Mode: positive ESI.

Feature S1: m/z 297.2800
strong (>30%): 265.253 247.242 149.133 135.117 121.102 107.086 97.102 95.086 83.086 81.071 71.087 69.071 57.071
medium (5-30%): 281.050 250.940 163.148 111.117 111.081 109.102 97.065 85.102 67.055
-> Composition C19H37O2+; not identified further. RT = 12.5 min.
Peak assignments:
  57.071 = C4H9+
  67.055 = C5H7+
  69.071 = C5H9+
  71.087 = C5H11+
  81.071 = C6H9+
  83.086 = C6H11+
  85.102 = C6H13+
  95.086 = C7H11+
  97.065 = C6H9O+
  97.102 = C7H13+
  107.086 = C8H11+
  109.102 = C8H13+
  111.081 = C7H11O+
  111.117 = C8H15+
  121.102 = C9H13+
  135.117 = C10H15+
  149.133 = C11H17+
  163.148 = C12H19+

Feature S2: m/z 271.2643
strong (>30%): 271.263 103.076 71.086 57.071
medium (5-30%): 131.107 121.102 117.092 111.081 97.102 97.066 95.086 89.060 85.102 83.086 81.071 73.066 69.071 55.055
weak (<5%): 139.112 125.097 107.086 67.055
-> C17H35O2+; most likely C17H34O2 as [M+H]+. No structure assigned. RT = 12.5 min.
Peak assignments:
  55.055 = C4H7+
  57.071 = C4H9+
  67.055 = C5H7+
  69.071 = C5H9+
  71.086 = C5H11+
  73.066 = C4H9O+
  81.071 = C6H9+
  83.086 = C6H11+
  85.102 = C6H13+
  95.086 = C7H11+
  97.066 = C6H9O+
  97.102 = C7H13+
  103.076 = C5H11O2+
  107.086 = C8H11+
  111.081 = C7H11O+
  117.092 = C6H13O2+
  121.102 = C9H13+
  125.097 = C8H13O+
  131.107 = C7H15O2+
  139.112 = C9H15O+
  271.263 = C17H35O2+ (precursor)
Structure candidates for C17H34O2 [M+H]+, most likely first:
  Methyl hexadecanoate, CCCCCCCCCCCCCCCC(=O)OC 0.38
  none of these 0.62

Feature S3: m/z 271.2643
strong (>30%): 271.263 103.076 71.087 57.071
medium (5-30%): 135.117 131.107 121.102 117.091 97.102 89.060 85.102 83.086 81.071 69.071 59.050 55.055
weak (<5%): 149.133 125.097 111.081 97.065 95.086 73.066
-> C17H35O2+; most likely C17H34O2 as [M+H]+. No structure assigned. RT = 12.5 min.
Peak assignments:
  55.055 = C4H7+
  57.071 = C4H9+
  59.050 = C3H7O+
  69.071 = C5H9+
  71.087 = C5H11+
  73.066 = C4H9O+
  81.071 = C6H9+
  83.086 = C6H11+
  85.102 = C6H13+
  95.086 = C7H11+
  97.065 = C6H9O+
  97.102 = C7H13+
  103.076 = C5H11O2+
  111.081 = C7H11O+
  117.091 = C6H13O2+
  121.102 = C9H13+
  125.097 = C8H13O+
  131.107 = C7H15O2+
  135.117 = C10H15+
  149.133 = C11H17+
  271.263 = C17H35O2+ (precursor)
Structure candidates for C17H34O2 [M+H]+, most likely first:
  Methyl hexadecanoate, CCCCCCCCCCCCCCCC(=O)OC 0.38
  none of these 0.62

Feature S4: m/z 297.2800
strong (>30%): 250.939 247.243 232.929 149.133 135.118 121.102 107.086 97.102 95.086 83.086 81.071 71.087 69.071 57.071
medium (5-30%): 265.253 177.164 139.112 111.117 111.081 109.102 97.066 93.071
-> Composition C19H37O2+; not identified further. RT = 12.5 min.
Peak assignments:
  57.071 = C4H9+
  69.071 = C5H9+
  71.087 = C5H11+
  81.071 = C6H9+
  83.086 = C6H11+
  93.071 = C7H9+
  95.086 = C7H11+
  97.066 = C6H9O+
  97.102 = C7H13+
  107.086 = C8H11+
  109.102 = C8H13+
  111.081 = C7H11O+
  111.117 = C8H15+
  121.102 = C9H13+
  135.118 = C10H15+
  139.112 = C9H15O+
  149.133 = C11H17+
  247.243 = C18H31+

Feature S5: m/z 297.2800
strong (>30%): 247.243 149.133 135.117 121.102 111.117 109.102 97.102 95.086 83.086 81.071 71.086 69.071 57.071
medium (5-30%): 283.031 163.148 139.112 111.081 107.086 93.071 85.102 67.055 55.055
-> Composition C19H37O2+; not identified further. RT = 12.5 min.
Peak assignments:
  55.055 = C4H7+
  57.071 = C4H9+
  67.055 = C5H7+
  69.071 = C5H9+
  71.086 = C5H11+
  81.071 = C6H9+
  83.086 = C6H11+
  85.102 = C6H13+
  93.071 = C7H9+
  95.086 = C7H11+
  97.102 = C7H13+
  107.086 = C8H11+
  109.102 = C8H13+
  111.081 = C7H11O+
  111.117 = C8H15+
  121.102 = C9H13+
  135.117 = C10H15+
  139.112 = C9H15O+
  149.133 = C11H17+
  163.148 = C12H19+
  247.243 = C18H31+

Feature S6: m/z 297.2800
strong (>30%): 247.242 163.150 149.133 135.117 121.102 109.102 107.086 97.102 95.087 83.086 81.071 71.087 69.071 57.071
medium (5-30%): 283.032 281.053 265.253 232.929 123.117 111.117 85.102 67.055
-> Composition C19H37O2+; not identified further. RT = 12.6 min.
Peak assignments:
  57.071 = C4H9+
  67.055 = C5H7+
  69.071 = C5H9+
  71.087 = C5H11+
  81.071 = C6H9+
  83.086 = C6H11+
  85.102 = C6H13+
  95.087 = C7H11+
  97.102 = C7H13+
  107.086 = C8H11+
  109.102 = C8H13+
  111.117 = C8H15+
  121.102 = C9H13+
  123.117 = C9H15+
  135.117 = C10H15+
  149.133 = C11H17+
  163.150 = C12H19+

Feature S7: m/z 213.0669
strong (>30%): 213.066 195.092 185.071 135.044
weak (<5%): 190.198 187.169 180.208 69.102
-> Composition C12H9N2O2+; not identified further. RT = 12.6 min.
Peak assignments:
  135.044 = C8H7O2+
  185.071 = C11H9N2O+
  213.066 = C12H9N2O2+ (precursor)
Structure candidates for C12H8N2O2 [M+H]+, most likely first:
  2-Amino-3H-phenoxazin-3-one, Nc1cc2nc3ccccc3oc-2cc1=O 0.16
  1,6-Phenazinediol, O=c1cccc2[nH]c3c(O)cccc3nc1-2 0.07
  2,8-Dihydroxyphenazine, Oc1ccc2nc3ccc(O)cc3nc2c1 0.05
  none of these 0.72

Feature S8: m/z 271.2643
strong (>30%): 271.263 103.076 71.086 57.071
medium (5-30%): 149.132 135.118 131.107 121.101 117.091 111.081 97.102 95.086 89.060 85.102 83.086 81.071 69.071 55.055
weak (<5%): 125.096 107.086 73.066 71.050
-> C17H35O2+; most likely C17H34O2 as [M+H]+. No structure assigned. RT = 12.6 min.
Peak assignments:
  55.055 = C4H7+
  57.071 = C4H9+
  69.071 = C5H9+
  71.050 = C4H7O+
  71.086 = C5H11+
  73.066 = C4H9O+
  81.071 = C6H9+
  83.086 = C6H11+
  85.102 = C6H13+
  95.086 = C7H11+
  97.102 = C7H13+
  103.076 = C5H11O2+
  107.086 = C8H11+
  111.081 = C7H11O+
  117.091 = C6H13O2+
  121.101 = C9H13+
  125.096 = C8H13O+
  131.107 = C7H15O2+
  135.118 = C10H15+
  149.132 = C11H17+
  271.263 = C17H35O2+ (precursor)
Structure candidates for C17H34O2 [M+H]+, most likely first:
  Methyl hexadecanoate, CCCCCCCCCCCCCCCC(=O)OC 0.38
  none of these 0.62

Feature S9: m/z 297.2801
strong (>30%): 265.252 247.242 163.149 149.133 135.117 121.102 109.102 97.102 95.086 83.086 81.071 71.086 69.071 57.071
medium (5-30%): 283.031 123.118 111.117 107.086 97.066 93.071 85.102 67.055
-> Composition C19H37O2+; not identified further. Class: Fatty Acyls. RT = 12.6 min.
Peak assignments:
  57.071 = C4H9+
  67.055 = C5H7+
  69.071 = C5H9+
  71.086 = C5H11+
  81.071 = C6H9+
  83.086 = C6H11+
  85.102 = C6H13+
  93.071 = C7H9+
  95.086 = C7H11+
  97.066 = C6H9O+
  97.102 = C7H13+
  107.086 = C8H11+
  109.102 = C8H13+
  111.117 = C8H15+
  121.102 = C9H13+
  123.118 = C9H15+
  135.117 = C10H15+
  149.133 = C11H17+
  163.149 = C12H19+

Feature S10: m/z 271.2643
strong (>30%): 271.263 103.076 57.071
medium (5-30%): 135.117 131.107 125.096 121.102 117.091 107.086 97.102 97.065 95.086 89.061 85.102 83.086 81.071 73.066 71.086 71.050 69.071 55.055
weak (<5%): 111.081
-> C17H35O2+; most likely C17H34O2 as [M+H]+. No structure assigned. Class: Fatty Acyls. RT = 12.6 min.
Peak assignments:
  55.055 = C4H7+
  57.071 = C4H9+
  69.071 = C5H9+
  71.050 = C4H7O+
  71.086 = C5H11+
  73.066 = C4H9O+
  81.071 = C6H9+
  83.086 = C6H11+
  85.102 = C6H13+
  95.086 = C7H11+
  97.065 = C6H9O+
  97.102 = C7H13+
  103.076 = C5H11O2+
  107.086 = C8H11+
  111.081 = C7H11O+
  117.091 = C6H13O2+
  121.102 = C9H13+
  125.096 = C8H13O+
  131.107 = C7H15O2+
  135.117 = C10H15+
  271.263 = C17H35O2+ (precursor)
Structure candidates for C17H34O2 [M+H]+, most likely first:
  Methyl hexadecanoate, CCCCCCCCCCCCCCCC(=O)OC 0.38
  none of these 0.62

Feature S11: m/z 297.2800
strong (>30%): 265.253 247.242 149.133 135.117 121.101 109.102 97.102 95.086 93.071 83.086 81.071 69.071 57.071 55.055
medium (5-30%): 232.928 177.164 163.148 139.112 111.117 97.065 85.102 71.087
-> Composition C19H37O2+; not identified further. RT = 12.6 min.
Peak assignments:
  55.055 = C4H7+
  57.071 = C4H9+
  69.071 = C5H9+
  71.087 = C5H11+
  81.071 = C6H9+
  83.086 = C6H11+
  85.102 = C6H13+
  93.071 = C7H9+
  95.086 = C7H11+
  97.065 = C6H9O+
  97.102 = C7H13+
  109.102 = C8H13+
  111.117 = C8H15+
  121.101 = C9H13+
  135.117 = C10H15+
  139.112 = C9H15O+
  149.133 = C11H17+

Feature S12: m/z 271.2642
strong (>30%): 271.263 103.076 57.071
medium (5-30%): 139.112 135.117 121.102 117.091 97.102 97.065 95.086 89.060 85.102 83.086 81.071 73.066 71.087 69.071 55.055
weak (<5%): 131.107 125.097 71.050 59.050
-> C17H35O2+; most likely C17H34O2 as [M+H]+. No structure assigned. Class: Fatty Acyls. RT = 12.6 min.
Peak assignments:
  55.055 = C4H7+
  57.071 = C4H9+
  59.050 = C3H7O+
  69.071 = C5H9+
  71.050 = C4H7O+
  71.087 = C5H11+
  73.066 = C4H9O+
  81.071 = C6H9+
  83.086 = C6H11+
  85.102 = C6H13+
  95.086 = C7H11+
  97.065 = C6H9O+
  97.102 = C7H13+
  103.076 = C5H11O2+
  117.091 = C6H13O2+
  121.102 = C9H13+
  125.097 = C8H13O+
  131.107 = C7H15O2+
  135.117 = C10H15+
  139.112 = C9H15O+
  271.263 = C17H35O2+ (precursor)
Structure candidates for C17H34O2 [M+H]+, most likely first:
  Methyl hexadecanoate, CCCCCCCCCCCCCCCC(=O)OC 0.38
  none of these 0.62

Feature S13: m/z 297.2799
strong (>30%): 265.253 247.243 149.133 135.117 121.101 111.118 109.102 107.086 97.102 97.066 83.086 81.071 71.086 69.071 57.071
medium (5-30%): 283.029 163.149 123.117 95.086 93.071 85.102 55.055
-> Composition C19H37O2+; not identified further. RT = 12.6 min.
Peak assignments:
  55.055 = C4H7+
  57.071 = C4H9+
  69.071 = C5H9+
  71.086 = C5H11+
  81.071 = C6H9+
  83.086 = C6H11+
  85.102 = C6H13+
  93.071 = C7H9+
  95.086 = C7H11+
  97.066 = C6H9O+
  97.102 = C7H13+
  107.086 = C8H11+
  109.102 = C8H13+
  111.118 = C8H15+
  121.101 = C9H13+
  123.117 = C9H15+
  135.117 = C10H15+
  149.133 = C11H17+
  163.149 = C12H19+
  247.243 = C18H31+

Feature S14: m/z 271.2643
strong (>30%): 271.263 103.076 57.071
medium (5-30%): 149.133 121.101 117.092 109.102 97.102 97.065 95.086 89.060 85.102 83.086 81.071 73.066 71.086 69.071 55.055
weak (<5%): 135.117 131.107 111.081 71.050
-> C17H35O2+; most likely C17H34O2 as [M+H]+. No structure assigned. Class: Fatty Acyls. RT = 12.7 min.
Peak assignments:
  55.055 = C4H7+
  57.071 = C4H9+
  69.071 = C5H9+
  71.050 = C4H7O+
  71.086 = C5H11+
  73.066 = C4H9O+
  81.071 = C6H9+
  83.086 = C6H11+
  85.102 = C6H13+
  95.086 = C7H11+
  97.065 = C6H9O+
  97.102 = C7H13+
  103.076 = C5H11O2+
  109.102 = C8H13+
  111.081 = C7H11O+
  117.092 = C6H13O2+
  121.101 = C9H13+
  131.107 = C7H15O2+
  135.117 = C10H15+
  149.133 = C11H17+
  271.263 = C17H35O2+ (precursor)
Structure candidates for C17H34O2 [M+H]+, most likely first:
  Methyl hexadecanoate, CCCCCCCCCCCCCCCC(=O)OC 0.38
  none of these 0.62

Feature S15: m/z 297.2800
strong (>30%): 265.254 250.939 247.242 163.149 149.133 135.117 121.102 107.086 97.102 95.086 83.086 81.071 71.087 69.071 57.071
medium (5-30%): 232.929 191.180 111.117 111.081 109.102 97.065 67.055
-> Composition C19H37O2+; not identified further. RT = 12.7 min.
Peak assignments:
  57.071 = C4H9+
  67.055 = C5H7+
  69.071 = C5H9+
  71.087 = C5H11+
  81.071 = C6H9+
  83.086 = C6H11+
  95.086 = C7H11+
  97.065 = C6H9O+
  97.102 = C7H13+
  107.086 = C8H11+
  109.102 = C8H13+
  111.081 = C7H11O+
  111.117 = C8H15+
  121.102 = C9H13+
  135.117 = C10H15+
  149.133 = C11H17+
  163.149 = C12H19+
  265.254 = C18H33O+

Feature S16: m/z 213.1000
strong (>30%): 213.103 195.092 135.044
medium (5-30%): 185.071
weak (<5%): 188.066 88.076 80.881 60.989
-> Not annotated. RT = 12.7 min

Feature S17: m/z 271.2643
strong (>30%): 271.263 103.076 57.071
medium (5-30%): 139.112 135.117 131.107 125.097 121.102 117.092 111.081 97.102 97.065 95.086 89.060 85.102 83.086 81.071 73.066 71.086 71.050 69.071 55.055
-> C17H35O2+; most likely C17H34O2 as [M+H]+. No structure assigned. RT = 12.7 min.
Peak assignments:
  55.055 = C4H7+
  57.071 = C4H9+
  69.071 = C5H9+
  71.050 = C4H7O+
  71.086 = C5H11+
  73.066 = C4H9O+
  81.071 = C6H9+
  83.086 = C6H11+
  85.102 = C6H13+
  95.086 = C7H11+
  97.065 = C6H9O+
  97.102 = C7H13+
  103.076 = C5H11O2+
  111.081 = C7H11O+
  117.092 = C6H13O2+
  121.102 = C9H13+
  125.097 = C8H13O+
  131.107 = C7H15O2+
  135.117 = C10H15+
  139.112 = C9H15O+
  271.263 = C17H35O2+ (precursor)
Structure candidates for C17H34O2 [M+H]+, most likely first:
  Methyl hexadecanoate, CCCCCCCCCCCCCCCC(=O)OC 0.38
  none of these 0.62

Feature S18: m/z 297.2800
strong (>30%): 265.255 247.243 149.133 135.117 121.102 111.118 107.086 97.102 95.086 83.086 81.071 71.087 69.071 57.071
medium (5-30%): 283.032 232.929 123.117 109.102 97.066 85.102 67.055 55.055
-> Composition C19H37O2+; not identified further. Class: Fatty Acyls. RT = 12.7 min.
Peak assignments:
  55.055 = C4H7+
  57.071 = C4H9+
  67.055 = C5H7+
  69.071 = C5H9+
  71.087 = C5H11+
  81.071 = C6H9+
  83.086 = C6H11+
  85.102 = C6H13+
  95.086 = C7H11+
  97.066 = C6H9O+
  97.102 = C7H13+
  107.086 = C8H11+
  109.102 = C8H13+
  111.118 = C8H15+
  121.102 = C9H13+
  123.117 = C9H15+
  135.117 = C10H15+
  149.133 = C11H17+
  247.243 = C18H31+
  265.255 = C18H33O+

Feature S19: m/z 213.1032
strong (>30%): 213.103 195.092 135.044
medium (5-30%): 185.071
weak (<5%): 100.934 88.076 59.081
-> C13H13N2O+; most likely C13H12N2O as [M+H]+. No structure assigned. RT = 12.7 min.
Peak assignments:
  195.092 = C13H11N2+
  213.103 = C13H13N2O+ (precursor)
Structure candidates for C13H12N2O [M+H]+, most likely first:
  Cordysinin C, CC(O)c1nccc2c1[nH]c1ccccc12 0.12
  1-(1H-perimidin-2-yl)ethanol, CC(O)C1=Nc2cccc3cccc(c23)N1 0.03
  (4-methyl-9H-pyrido[3,4-b]indol-3-yl)methanol, Cc1c(CO)ncc2[nH]c3ccccc3c12 0.03
  none of these 0.82

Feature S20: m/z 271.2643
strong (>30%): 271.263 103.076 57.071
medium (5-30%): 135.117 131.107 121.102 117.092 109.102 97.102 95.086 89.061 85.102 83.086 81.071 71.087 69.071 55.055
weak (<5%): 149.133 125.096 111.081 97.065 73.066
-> C17H35O2+; most likely C17H34O2 as [M+H]+. No structure assigned. RT = 12.7 min.
Peak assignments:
  55.055 = C4H7+
  57.071 = C4H9+
  69.071 = C5H9+
  71.087 = C5H11+
  73.066 = C4H9O+
  81.071 = C6H9+
  83.086 = C6H11+
  85.102 = C6H13+
  95.086 = C7H11+
  97.065 = C6H9O+
  97.102 = C7H13+
  103.076 = C5H11O2+
  109.102 = C8H13+
  111.081 = C7H11O+
  117.092 = C6H13O2+
  121.102 = C9H13+
  125.096 = C8H13O+
  131.107 = C7H15O2+
  135.117 = C10H15+
  149.133 = C11H17+
  271.263 = C17H35O2+ (precursor)
Structure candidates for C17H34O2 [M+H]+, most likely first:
  Methyl hexadecanoate, CCCCCCCCCCCCCCCC(=O)OC 0.38
  none of these 0.62

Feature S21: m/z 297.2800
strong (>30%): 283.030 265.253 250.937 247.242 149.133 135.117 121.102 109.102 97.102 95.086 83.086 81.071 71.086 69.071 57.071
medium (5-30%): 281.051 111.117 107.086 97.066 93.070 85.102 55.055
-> Composition C19H37O2+; not identified further. RT = 12.7 min.
Peak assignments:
  55.055 = C4H7+
  57.071 = C4H9+
  69.071 = C5H9+
  71.086 = C5H11+
  81.071 = C6H9+
  83.086 = C6H11+
  85.102 = C6H13+
  93.070 = C7H9+
  95.086 = C7H11+
  97.066 = C6H9O+
  97.102 = C7H13+
  107.086 = C8H11+
  109.102 = C8H13+
  111.117 = C8H15+
  121.102 = C9H13+
  135.117 = C10H15+
  149.133 = C11H17+

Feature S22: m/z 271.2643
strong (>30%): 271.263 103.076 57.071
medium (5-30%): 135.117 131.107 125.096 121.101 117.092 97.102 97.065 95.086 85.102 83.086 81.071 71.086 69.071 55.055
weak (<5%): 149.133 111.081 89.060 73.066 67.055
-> C17H35O2+; most likely C17H34O2 as [M+H]+. No structure assigned. RT = 12.7 min.
Peak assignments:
  55.055 = C4H7+
  57.071 = C4H9+
  67.055 = C5H7+
  69.071 = C5H9+
  71.086 = C5H11+
  73.066 = C4H9O+
  81.071 = C6H9+
  83.086 = C6H11+
  85.102 = C6H13+
  95.086 = C7H11+
  97.065 = C6H9O+
  97.102 = C7H13+
  103.076 = C5H11O2+
  111.081 = C7H11O+
  117.092 = C6H13O2+
  121.101 = C9H13+
  125.096 = C8H13O+
  131.107 = C7H15O2+
  135.117 = C10H15+
  149.133 = C11H17+
  271.263 = C17H35O2+ (precursor)
Structure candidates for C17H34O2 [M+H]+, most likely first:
  Methyl hexadecanoate, CCCCCCCCCCCCCCCC(=O)OC 0.38
  none of these 0.62

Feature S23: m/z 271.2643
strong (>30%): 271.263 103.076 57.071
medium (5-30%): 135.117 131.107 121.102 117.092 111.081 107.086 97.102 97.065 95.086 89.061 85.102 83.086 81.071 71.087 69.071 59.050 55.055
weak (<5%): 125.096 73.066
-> C17H35O2+; most likely C17H34O2 as [M+H]+. No structure assigned. RT = 12.8 min.
Peak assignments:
  55.055 = C4H7+
  57.071 = C4H9+
  59.050 = C3H7O+
  69.071 = C5H9+
  71.087 = C5H11+
  73.066 = C4H9O+
  81.071 = C6H9+
  83.086 = C6H11+
  85.102 = C6H13+
  95.086 = C7H11+
  97.065 = C6H9O+
  97.102 = C7H13+
  103.076 = C5H11O2+
  107.086 = C8H11+
  111.081 = C7H11O+
  117.092 = C6H13O2+
  121.102 = C9H13+
  125.096 = C8H13O+
  131.107 = C7H15O2+
  135.117 = C10H15+
  271.263 = C17H35O2+ (precursor)
Structure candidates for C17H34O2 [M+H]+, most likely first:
  Methyl hexadecanoate, CCCCCCCCCCCCCCCC(=O)OC 0.38
  none of these 0.62

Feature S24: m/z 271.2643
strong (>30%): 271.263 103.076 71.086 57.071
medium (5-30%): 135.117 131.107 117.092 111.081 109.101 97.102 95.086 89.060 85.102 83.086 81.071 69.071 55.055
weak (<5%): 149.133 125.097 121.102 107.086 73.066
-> C17H35O2+; most likely C17H34O2 as [M+H]+. No structure assigned. RT = 12.8 min.
Peak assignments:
  55.055 = C4H7+
  57.071 = C4H9+
  69.071 = C5H9+
  71.086 = C5H11+
  73.066 = C4H9O+
  81.071 = C6H9+
  83.086 = C6H11+
  85.102 = C6H13+
  95.086 = C7H11+
  97.102 = C7H13+
  103.076 = C5H11O2+
  107.086 = C8H11+
  109.101 = C8H13+
  111.081 = C7H11O+
  117.092 = C6H13O2+
  121.102 = C9H13+
  125.097 = C8H13O+
  131.107 = C7H15O2+
  135.117 = C10H15+
  149.133 = C11H17+
  271.263 = C17H35O2+ (precursor)
Structure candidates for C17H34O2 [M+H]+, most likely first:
  Methyl hexadecanoate, CCCCCCCCCCCCCCCC(=O)OC 0.38
  none of these 0.62

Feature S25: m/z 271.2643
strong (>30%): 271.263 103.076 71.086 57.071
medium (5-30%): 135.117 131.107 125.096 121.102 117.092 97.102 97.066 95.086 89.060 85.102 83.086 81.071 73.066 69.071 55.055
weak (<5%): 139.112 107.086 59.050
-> C17H35O2+; most likely C17H34O2 as [M+H]+. No structure assigned. RT = 12.8 min.
Peak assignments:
  55.055 = C4H7+
  57.071 = C4H9+
  59.050 = C3H7O+
  69.071 = C5H9+
  71.086 = C5H11+
  73.066 = C4H9O+
  81.071 = C6H9+
  83.086 = C6H11+
  85.102 = C6H13+
  95.086 = C7H11+
  97.066 = C6H9O+
  97.102 = C7H13+
  103.076 = C5H11O2+
  107.086 = C8H11+
  117.092 = C6H13O2+
  121.102 = C9H13+
  125.096 = C8H13O+
  131.107 = C7H15O2+
  135.117 = C10H15+
  139.112 = C9H15O+
  271.263 = C17H35O2+ (precursor)
Structure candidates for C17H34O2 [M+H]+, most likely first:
  Methyl hexadecanoate, CCCCCCCCCCCCCCCC(=O)OC 0.38
  none of these 0.62

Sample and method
Source: Streptomyces coelicolor
MS platform: Diones UltiMate 3000
Preparation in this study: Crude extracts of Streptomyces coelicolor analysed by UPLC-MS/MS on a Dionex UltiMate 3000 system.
Title: Streptomyces data August 2019
